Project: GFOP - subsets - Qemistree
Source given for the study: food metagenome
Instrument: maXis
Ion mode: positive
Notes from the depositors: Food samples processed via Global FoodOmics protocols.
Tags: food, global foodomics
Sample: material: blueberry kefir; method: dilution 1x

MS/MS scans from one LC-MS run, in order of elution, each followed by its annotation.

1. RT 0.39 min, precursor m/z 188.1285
++++, above 60% of base peak:
142.1228 [C8H16NO+]
+++, 25-60%:
124.1129 [C8H14N+]
++, 5-25%:
71.0739,96.0797,100.1143,108.0804 [C7H10N+],143.1255
+, below 5%:
114.1297
Assignment: Ion C9H18NO3+, likely [M+H]+ of C9H17NO3; structure open. (p = 0.93).
Possible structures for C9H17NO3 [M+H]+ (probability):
- 0.07 1-butyl-4-hydroxypyrrolidine-2-carboxylic acid, CCCCN1CC(O)CC1C(=O)O
- 0.07 4-methyl-2-(2-oxopropylamino)pentanoic acid, CC(=O)CNC(CC(C)C)C(=O)O
- 0.05 4-hydroxy-1-(2-methylpropyl)pyrrolidine-2-carboxylic acid, CC(C)CN1CC(O)CC1C(=O)O
- 0.81 something else

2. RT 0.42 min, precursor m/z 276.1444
++++, above 60% of base peak:
230.1390 [C11H20NO4+]
+++, 25-60%:
136.0768,164.1075 [C10H14NO+],210.1136 [C11H16NO3+],212.1287 [C11H18NO3+],258.1329 [C12H20NO5+]
++, 5-25%:
85.0304,87.0316,88.0413,108.0473,112.0404,122.0613,126.0556 [C6H8NO2+],128.1075 [C7H14NO+],129.1049,132.1014 [C6H14NO2+],140.1065 [C8H14NO+],143.0567,161.0680,168.1021 [C9H14NO2+],187.1094,231.1430
Assignment: Ion formula C12H22NO6+; adduct and structure open. (p = 1.00)

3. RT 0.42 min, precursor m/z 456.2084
++++, above 60% of base peak:
276.1443 [C12H22NO6+]
+++, 25-60%:
230.1389 [C11H20NO4+],258.1339 [C12H20NO5+]
++, 5-25%:
86.0971 [C5H12N+],132.1026 [C6H14NO2+],144.1022 [C7H14NO2+],161.0701,210.1122 [C11H16NO3+],212.1271 [C11H18NO3+],231.1408,248.1507 [C11H22NO5+],277.1481,438.1968 [C18H32NO11+]
+, below 5%:
97.0291 [C5H5O2+],127.0374,143.0567,145.0497,164.1083,240.1246,259.1365,439.2011
Assignment: Ion C18H34NO12+, likely [M+H]+ of C18H33NO12; structure open. (p = 0.98).
Possible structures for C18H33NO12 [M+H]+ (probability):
- 0.23 CC(C)CC(NCC1(O)OCC(O)C(OC2OC(CO)C(O)C(O)C2O)C1O)C(=O)O
- 0.13 CC(C)CC(NCC1(O)OC(CO)C(OC2OC(CO)C(O)C(O)C2O)C1O)C(=O)O
- 0.64 something else

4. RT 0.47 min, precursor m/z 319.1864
++++, above 60% of base peak:
140.1069 [C8H14NO+],209.1287 [C11H17N2O2+]
+++, 25-60%:
123.0926 [C7H11N2+],188.0912 [C8H14NO4+],299.1610
++, 5-25%:
112.0767 [C6H10NO+],114.0923 [C6H12NO+],141.1089,154.0843,172.0961 [C8H14NO3+],190.1074 [C8H16NO4+],210.1322,214.1084 [C10H16NO4+],216.1205,281.1469,283.1640 [C14H23N2O4+],300.1683,301.1774 [C14H25N2O5+],317.1717,319.1870 [C14H27N2O6+ (precursor)]
+, below 5%:
139.1227 [C8H15N2+],157.1330 [C8H17N2O+]
Assignment: Best ion formula, uncertain: C14H27N2O6+. (p = 0.53)

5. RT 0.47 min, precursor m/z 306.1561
++++, above 60% of base peak:
270.1341 [C13H20NO5+]
+++, 25-60%:
144.1016 [C7H14NO2+],214.1067 [C10H16NO4+]
++, 5-25%:
112.0745,122.0698,127.0382 [C6H7O3+],128.1062 [C7H14NO+],142.0889,144.0489,152.0737,154.0885,156.1017 [C8H14NO2+],173.1282,180.1150 [C11H16O2+•],196.0936,226.1075 [C11H16NO4+],232.1185 [C10H18NO5+],242.1031 [C11H16NO5+],271.1360,288.1459 [C13H22NO6+]
+, below 5%:
164.0806,289.1505
Assignment: Ion C13H24NO7+, likely [M+H]+ of C13H23NO7; structure open. (p = 0.95).
Possible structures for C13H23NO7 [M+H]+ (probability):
- 0.15 CCOC(=O)C1CCCN1CC(=O)C(O)C(O)C(O)CO (in silico)
- 0.03 CCOC(=O)C1CCCN1CC1(O)OC(CO)C(O)C1O (in silico)
- 0.03 CCOC(=O)C1CCCN1CC1(O)OCC(O)C(O)C1O (in silico)
- 0.79 something else

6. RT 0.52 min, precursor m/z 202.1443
++++, above 60% of base peak:
156.1385 [C9H18NO+]
++, 5-25%:
70.0686,84.0820,85.0897,108.0839,109.0873,136.1095,138.1281 [C9H16N+],157.1414
+, below 5%:
86.0971,88.0771,98.0973,110.0971,114.0904,128.1434 [C8H18N+],200.2348
Assignment: Ion C10H20NO3+, likely [M+H]+ of C10H19NO3; structure open. (p = 0.97).
Possible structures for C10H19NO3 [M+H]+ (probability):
- 0.08 CC(=O)C(C)NC(CC(C)C)C(=O)O (in silico)
- 0.07 CCC(C)C(NC(C)C(C)=O)C(=O)O (in silico)
- 0.85 something else

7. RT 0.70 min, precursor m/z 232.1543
++++, above 60% of base peak:
85.0296
++, 5-25%:
144.1027 [C7H14NO2+],173.0806 [C8H13O4+],232.1554 [C11H22NO4+ (precursor)]
+, below 5%:
86.0345,129.0788
Assignment: [M+H]+ of CAR 4:0, C11H21NO4 (rule-based lipid annotation).

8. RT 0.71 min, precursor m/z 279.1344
++++, above 60% of base peak:
136.0756 [C8H10NO+]
++, 5-25%:
91.0554,116.0711 [C5H10NO2+],119.0496 [C8H7O+],137.0783,151.0173
+, below 5%:
70.0663,118.0662,124.0996,133.0166,159.0296
Assignment: Tentative: tyrosyl-proline (C14H18N2O4, [M+H]+), NC(Cc1ccc(O)cc1)C(=O)N1CCCC1C(=O)O, or a close isomer.

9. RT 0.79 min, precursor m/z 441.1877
++++, above 60% of base peak:
280.1180 [C14H18NO5+],357.1462 [C19H21N2O5+],405.1643 [C20H25N2O7+]
++, 5-25%:
107.0498 [C7H7O+],114.0550 [C5H8NO2+],116.0717,121.0660,136.0755 [C8H10NO+],138.0543 [C7H8NO2+],147.0442 [C9H7O2+],148.0730,178.0870 [C10H12NO2+],202.0865 [C12H12NO2+],214.0847 [C10H14O5+•],242.1024 [C11H16NO5+],262.1079 [C14H16NO4+],279.1324 [C14H19N2O4+],281.1184,298.1301 [C14H20NO6+],358.1469,406.1675,423.1776 [C20H27N2O8+]
Assignment: Ion C20H29N2O9+, likely [M+H]+ of C20H28N2O9; structure open. (p = 0.96).
Possible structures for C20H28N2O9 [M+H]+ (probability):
- 0.07 O=C(CNC(Cc1ccc(O)cc1)C(=O)N1CCCC1C(=O)O)C(O)C(O)C(O)CO (in silico)
- 0.06 O=C(O)C1CCCN1C(=O)C(Cc1ccc(O)cc1)NCC1(O)OC(CO)C(O)C1O (in silico)
- 0.87 something else

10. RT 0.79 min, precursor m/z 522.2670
++++, above 60% of base peak:
216.1227 [C10H18NO4+],263.1759 [C15H23N2O2+],311.1974 [C16H27N2O4+]
+++, 25-60%:
212.1284 [C11H18NO3+],234.1339 [C10H20NO5+],291.1703,293.1869 [C16H25N2O3+],438.2249 [C21H32N3O7+],468.2365 [C22H34N3O8+]
++, 5-25%:
150.0920 [C9H12NO+],164.1054,180.1006,182.1174 [C10H16NO2+],185.1635,198.1108,217.1270,230.1393 [C11H20NO4+],264.1800,321.1783,339.1570,339.1888,439.2291
Assignment: Ion C22H40N3O11+, likely [M+H]+ of C22H39N3O11; structure open. (p = 0.95).
Possible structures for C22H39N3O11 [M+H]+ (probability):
- 0.12 CCC(C)C(NC(=O)C(NCC(=O)C(O)C(O)C(O)CO)C(C)C)C(=O)NC(CCC(=O)O)C(=O)O (in silico)
- 0.07 CC(C)CC(NC(=O)C(NCC(=O)C(O)C(O)C(O)CO)C(C)C)C(=O)NC(CCC(=O)O)C(=O)O (in silico)
- 0.81 something else

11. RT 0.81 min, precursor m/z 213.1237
++++, above 60% of base peak:
123.0919 [C7H11N2+]
+++, 25-60%:
122.0841 [C7H10N2+•],135.0922 [C8H11N2+],147.0921 [C9H11N2+],149.1070 [C9H13N2+],177.1029 [C10H13N2O+]
++, 5-25%:
110.0865,121.0776,124.0946,139.0875 [C7H11N2O+],148.0960,151.0864 [C8H11N2O+],152.0935,159.0932,165.1004,195.1118 [C10H15N2O2+],213.1228 [C10H17N2O3+ (precursor)]
+, below 5%:
80.0486,134.0835,136.0995,150.1093
Assignment: Ion C10H17N2O3+, likely [M+H]+ of C10H16N2O3; structure open. (p = 0.99).
Possible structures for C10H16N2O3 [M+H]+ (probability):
- 0.13 4-(5,6-dimethylpyrazin-2-yl)butane-1,2,3-triol, Cc1ncc(CC(O)C(O)CO)nc1C
- 0.06 Cc1cnc(C)c(CC(O)C(O)CO)n1 (in silico)
- 0.03 Cc1cnc(CC(O)C(O)CO)c(C)n1 (in silico)
- 0.78 something else

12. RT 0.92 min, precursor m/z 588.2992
++++, above 60% of base peak:
187.1082 [C8H15N2O3+],202.0822 [C7H12N3O4+],285.1197,303.1300
+++, 25-60%:
384.1888
++, 5-25%:
115.0515,174.0878 [C6H12N3O3+],188.1107,198.0866 [C8H12N3O3+],203.0844,257.1227,259.1054,268.0945,275.1362,286.1249,304.1336,356.1911,374.2022,402.1984 [C16H28N5O7+]
+, below 5%:
216.0948,267.1075,357.1892
Assignment: Ion C24H42N7O10+, likely [M+H]+ of C24H41N7O10; structure open. (p = 0.96)
